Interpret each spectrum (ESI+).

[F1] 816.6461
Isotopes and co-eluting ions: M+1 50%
184.0731 | 1000 [C5H15NO4P+]; 86.0970 | 282 [C5H12N+]; 124.9998 | 195 [C2H6O4P+]; 60.0816 | 57 [C3H10N+]; 71.0737 | 37; 98.9845 | 37
Assignment: [M+H]+ of PC 38:1, C46H90NO8P (rule-based lipid annotation). RT 13.6 min. CE 40.

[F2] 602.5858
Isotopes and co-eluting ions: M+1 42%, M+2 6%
264.2679 | 1000 [C18H34N+]; 262.2523 | 542 [C18H32N+]; 82.0657 | 252 [C5H8N+]; 602.5903 | 99 [C40H76NO2+ precursor]; 252.2675 | 96; 282.2777 | 95; 67.0550 | 93 [C5H7+]; 81.0705 | 73 [C6H9+]; 79.0548 | 61 [C6H7+]; 280.2634 | 60 [C18H34NO+]; 96.0812 | 58 [C6H10N+]; 95.0857 | 58 [C7H11+]; 236.2383 | 56 [C16H30N+]; 56.0503 | 56 [C3H6N+]; 93.0705 | 53 [C7H9+]; 250.2523 | 50 [C17H32N+]; 55.0550 | 49 [C4H7+]; 69.0705 | 39; 584.5721 | 34; 88.1125 | 32; 57.0707 | 31
Assignment: Composition C40H76NO2+; not identified further. Class: Fatty Acyls. Estimated probability 1.00. RT 13.6 min. CE 40.

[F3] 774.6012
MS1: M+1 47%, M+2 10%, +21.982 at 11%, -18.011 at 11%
633.5808 | 1000 [C41H77O4+]; 184.0730 | 326 [C5H15NO4P+]; 95.0859 | 203 [C7H11+]; 81.0704 | 189 [C6H9+]; 57.0707 | 180 [C4H9+]; 69.0706 | 167 [C5H9+]; 67.0550 | 161 [C5H7+]; 55.0551 | 127 [C4H7+]; 83.0861 | 125 [C6H11+]; 71.0862 | 104 [C5H11+]; 97.1016 | 79 [C7H13+]; 86.0970 | 77 [C5H12N+]; 109.1013 | 77 [C8H13+]; 124.9998 | 56 [C2H6O4P+]; 336.3253 | 55 [C22H42NO+]; 85.1017 | 48 [C6H13+]; 93.0703 | 36; 79.0547 | 35; 123.1169 | 34
Assignment: Composition C43H85NO8P+; not identified further. Class: Glycerophospholipids. Estimated probability 1.00. RT 13.6 min. CE 40.

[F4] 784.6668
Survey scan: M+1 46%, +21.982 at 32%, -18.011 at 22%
264.2680 | 1000 [C18H34N+]; 82.0657 | 172 [C5H8N+]; 604.6019 | 150 [C40H78NO2+]; 586.5924 | 83 [C40H76NO+]; 252.2681 | 69 [C17H34N+]; 282.2785 | 69 [C18H36NO+]; 766.6523 | 58; 67.0550 | 44 [C5H7+]; 184.0732 | 39; 96.0812 | 37; 56.0504 | 36; 95.0859 | 35; 81.0705 | 33; 79.0549 | 33
Assignment: [M+H]+ of HexCer 18:1;O2/22:0, C46H89NO8 (rule-based lipid annotation). RT 13.7 min. CE 40.

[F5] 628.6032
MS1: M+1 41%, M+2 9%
262.2523 | 1000 [C18H32N+]; 264.2679 | 208; 82.0657 | 190 [C5H8N+]; 280.2629 | 107 [C18H34NO+]; 628.6016 | 87 [C42H78NO2+ precursor]; 250.2525 | 70 [C17H32N+]; 67.0550 | 66 [C5H7+]; 81.0705 | 55 [C6H9+]; 79.0549 | 49 [C6H7+]; 56.0504 | 48 [C3H6N+]; 95.0860 | 48 [C7H11+]; 55.0551 | 45 [C4H7+]; 96.0812 | 42 [C6H10N+]; 93.0703 | 39; 69.0706 | 38
Assignment: Composition C42H78NO2+; not identified further. Estimated probability 0.99. RT 13.7 min. CE 40.

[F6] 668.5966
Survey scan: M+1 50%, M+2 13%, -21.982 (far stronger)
668.5956 | 1000 [C42H79NNaO3+ precursor]; 102.1281 | 344 [C6H16N+]; 311.2939 | 271 [C20H39O2+]; 283.2628 | 214 [C18H35O2+]; 88.1126 | 182 [C5H14N+]; 81.0705 | 106 [C6H9+]; 60.0816 | 72 [C3H10N+]; 483.3266 | 53; 567.5667 | 51
Assignment: [M+Na]+ of Cer 42:3;O2, C42H79NO3. This ion alone may not settle the call. Estimated probability 0.92. RT 13.7 min. CE 40.

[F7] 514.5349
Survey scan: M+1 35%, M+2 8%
514.5333 | 1000 [C36H68N+ precursor]; 91.0547 | 397 [C7H7+]; 58.0660 | 387 [C3H8N+]; 422.4720 | 303 [C29H60N+ (loss of C7H8)]; 240.2686 | 301 [C16H34N+]; 88.1126 | 207 [C5H14N+]; 102.1281 | 122 [C6H16N+]; 119.0860 | 47 [C9H11+]; 59.0613 | 40; 344.6653 | 34; 343.0989 | 32; 191.9164 | 32; 300.8264 | 32
Assignment: Composition C36H68N+; not identified further. Class: Benzene and substituted derivatives. Estimated probability 0.95. RT 13.7 min. CE 40.

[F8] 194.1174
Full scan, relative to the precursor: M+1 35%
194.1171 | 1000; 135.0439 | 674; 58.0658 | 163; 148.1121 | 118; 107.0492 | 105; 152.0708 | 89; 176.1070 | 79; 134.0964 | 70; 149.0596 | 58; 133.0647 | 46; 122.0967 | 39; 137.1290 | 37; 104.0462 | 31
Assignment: Unknown. RT 13.8 min. CE 40.

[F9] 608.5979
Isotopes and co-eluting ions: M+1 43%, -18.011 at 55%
264.2679 | 1000 [C18H34N+]; 82.0658 | 193 [C5H8N+]; 590.5845 | 132; 282.2788 | 121 [C18H36NO+]; 250.2523 | 88; 496.2697 | 79; 552.3293 | 69; 327.0779 | 69; 67.0549 | 63 [C5H7+]; 57.0707 | 51 [C4H9+]; 69.0706 | 46 [C5H9+]; 81.0705 | 46 [C6H9+]; 328.0797 | 45; 95.0862 | 45 [C7H11+]; 96.0812 | 45 [C6H10N+]; 56.0503 | 45 [C3H6N+]; 252.2680 | 44 [C17H34N+]; 88.1125 | 42 [C5H14N+]; 572.5762 | 42 [C39H74NO+ (loss of 2 H2O)]; 440.2082 | 38; 384.1451 | 38; 93.0702 | 38; 79.0549 | 37; 383.1400 | 36; 91.0544 | 32
Assignment: Lipid: Cer 18:1;O2/21:0 (C39H77NO3, [M+H]+). Double-bond positions are not determined. RT 13.8 min. CE 40.

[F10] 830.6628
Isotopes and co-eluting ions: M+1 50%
184.0730 | 1000 [C5H15NO4P+]; 86.0969 | 290 [C5H12N+]; 124.9998 | 202 [C2H6O4P+]; 60.0816 | 52 [C3H10N+]; 71.0736 | 41
Assignment: Fragments are those of a phosphatidylcholine. Mass fits PC 39:1, C47H92NO8P, as [M+H]+. RT 13.8 min. CE 40.

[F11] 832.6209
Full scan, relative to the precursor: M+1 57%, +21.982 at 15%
385.2726 | 1000 [C18H42O6P+]; 184.0730 | 442 [C5H15NO4P+]; 448.3532 | 302; 67.0550 | 241 [C5H7+]; 79.0548 | 231 [C6H7+]; 91.0547 | 199 [C7H7+]; 93.0703 | 182 [C7H9+]; 81.0705 | 178 [C6H9+]; 86.0970 | 150 [C5H12N+]; 105.0702 | 102 [C8H9+]; 350.3766 | 93; 95.0861 | 91 [C7H11+]; 119.0856 | 84 [C9H11+]; 107.0858 | 79 [C8H11+]; 131.0855 | 73 [C10H11+]; 125.0000 | 70 [C2H6O4P+]; 117.0702 | 60 [C9H9+]; 185.0771 | 57; 121.1012 | 55 [C9H13+]; 69.0704 | 46 [C5H9+]; 363.3601 | 44; 133.1015 | 38; 109.1014 | 35; 145.1013 | 33
Assignment: Composition C49H87NO7P+; not identified further. Class: Glycerophospholipids. Estimated probability 0.97. RT 13.8 min. CE 40.

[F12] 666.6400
102.1281 | 1000 [C6H16N+]; 59.0612 | 558; 648.6266 | 244; 60.0452 | 233 [C2H6NO+]; 282.2787 | 204 [C18H36NO+]; 311.2949 | 147 [C20H39O2+]; 264.2681 | 134 [C18H34N+]; 666.6393 | 118 [C42H84NO4+ precursor]; 60.0816 | 99 [C3H10N+]; 310.3093 | 86; 88.1125 | 78 [C5H14N+]; 300.2893 | 72 [C18H38NO2+]; 74.0971 | 70 [C4H12N+]; 67.0549 | 64 [C5H7+]; 57.0707 | 58 [C4H9+]; 565.5670 | 56; 69.0706 | 54 [C5H9+]; 81.0704 | 53 [C6H9+]; 95.0860 | 47 [C7H11+]; 318.3004 | 46 [C18H40NO3+]; 55.0551 | 33; 309.3254 | 31
Assignment: Likely formula C42H83NO4 ([M+H]+, ion C42H84NO4+). Class: Sphingolipids. Estimated probability 0.98. RT 13.9 min. CE 40.

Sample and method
Source: Mus musculus
Instrument: Thermo Q Exactive Plus Orbitrap
Treatment: transverse aortic constriction
Material: heart
Time: 3 days post-surgery
Genotype: Fgf21 floxed control (wild type)
Method: positive ion mode, reversed phase C18
Sample: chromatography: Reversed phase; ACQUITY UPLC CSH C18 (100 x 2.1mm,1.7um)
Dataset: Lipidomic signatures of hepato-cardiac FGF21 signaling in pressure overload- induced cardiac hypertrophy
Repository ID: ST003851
